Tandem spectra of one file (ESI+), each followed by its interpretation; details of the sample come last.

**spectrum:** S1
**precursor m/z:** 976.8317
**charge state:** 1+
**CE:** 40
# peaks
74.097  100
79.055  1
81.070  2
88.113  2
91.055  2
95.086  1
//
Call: The ion is C63H110NO6+. Likely class: Glycerolipids. Retention time: 938 s.

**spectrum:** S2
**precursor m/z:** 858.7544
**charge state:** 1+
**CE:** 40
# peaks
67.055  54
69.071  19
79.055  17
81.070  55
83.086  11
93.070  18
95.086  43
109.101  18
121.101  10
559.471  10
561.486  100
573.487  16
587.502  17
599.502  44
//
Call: [M+NH4]+ of TG 51:4, C54H96O6 (rule-based lipid annotation). Only the total of carbons and double bonds is known. Retention time: 940 s.
Assigned peaks: 67.055: C5H7+ | 69.071: C5H9+ | 79.055: C6H7+ | 81.070: C6H9+ | 83.086: C6H11+ | 93.070: C7H9+ | 95.086: C7H11+ | 109.101: C8H13+ | 121.101: C9H13+ | 559.471: C36H63O4+ | 561.486: C36H65O4+ | 573.487: C37H65O4+ | 587.502: C38H67O4+ | 599.502: C39H67O4+

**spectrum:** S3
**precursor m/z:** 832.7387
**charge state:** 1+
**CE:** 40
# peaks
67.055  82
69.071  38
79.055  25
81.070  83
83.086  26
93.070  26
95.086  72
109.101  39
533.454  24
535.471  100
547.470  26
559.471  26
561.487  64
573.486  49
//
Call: triacylglycerol; TG 49:3; C52H94O6; [M+NH4]+. Retention time: 940 s.
Assigned peaks: 67.055: C5H7+ | 69.071: C5H9+ | 79.055: C6H7+ | 81.070: C6H9+ | 83.086: C6H11+ | 93.070: C7H9+ | 95.086: C7H11+ | 109.101: C8H13+ | 535.471: C34H63O4+ | 547.470: C35H63O4+ | 559.471: C36H63O4+ | 561.487: C36H65O4+ | 573.486: C37H65O4+

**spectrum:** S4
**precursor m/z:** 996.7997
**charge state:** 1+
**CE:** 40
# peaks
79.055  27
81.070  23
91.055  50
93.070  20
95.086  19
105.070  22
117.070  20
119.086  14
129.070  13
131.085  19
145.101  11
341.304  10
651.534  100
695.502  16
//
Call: The ion is C63H107NNaO6+. This ion alone may not settle the call. Retention time: 942 s.
Assigned peaks: 79.055: C6H7+ | 81.070: C6H9+ | 91.055: C7H7+ | 93.070: C7H9+ | 95.086: C7H11+ | 105.070: C8H9+ | 117.070: C9H9+ | 119.086: C9H11+ | 129.070: C10H9+ | 131.085: C10H11+ | 145.101: C11H13+ | 341.304: C21H41O3+ | 695.502: C45H68NaO4+

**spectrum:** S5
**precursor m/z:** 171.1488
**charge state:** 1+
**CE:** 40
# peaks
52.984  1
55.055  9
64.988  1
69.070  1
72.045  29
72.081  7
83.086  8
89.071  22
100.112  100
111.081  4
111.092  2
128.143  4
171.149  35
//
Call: Likely formula C9H18N2O ([M+H]+, ion C9H19N2O+). Retention time: 943 s.
Assigned peaks: 55.055: C4H7+ (C5H12N2O lost) | 72.045: C3H6NO+ (C6H13N lost) | 72.081: C4H10N+ (C5H9NO lost) | 83.086: C6H11+ (C3H8N2O lost) | 89.071: C3H9N2O+ (C6H10 lost) | 100.112: C6H14N+ (C3H5NO lost) | 171.149: precursor

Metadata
Organism or sample type: Mus musculus
Instrument: Thermo Q Exactive Plus Orbitrap
Study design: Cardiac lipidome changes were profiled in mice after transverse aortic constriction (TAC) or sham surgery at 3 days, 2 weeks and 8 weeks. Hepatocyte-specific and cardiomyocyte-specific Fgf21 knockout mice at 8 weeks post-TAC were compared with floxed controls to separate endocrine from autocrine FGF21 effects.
Treatment: transverse aortic constriction
Material: heart
Method: positive ion mode, reversed phase C18
Genotype: Fgf21 floxed control (wild type)
Time: 2 weeks post-surgery
Dataset: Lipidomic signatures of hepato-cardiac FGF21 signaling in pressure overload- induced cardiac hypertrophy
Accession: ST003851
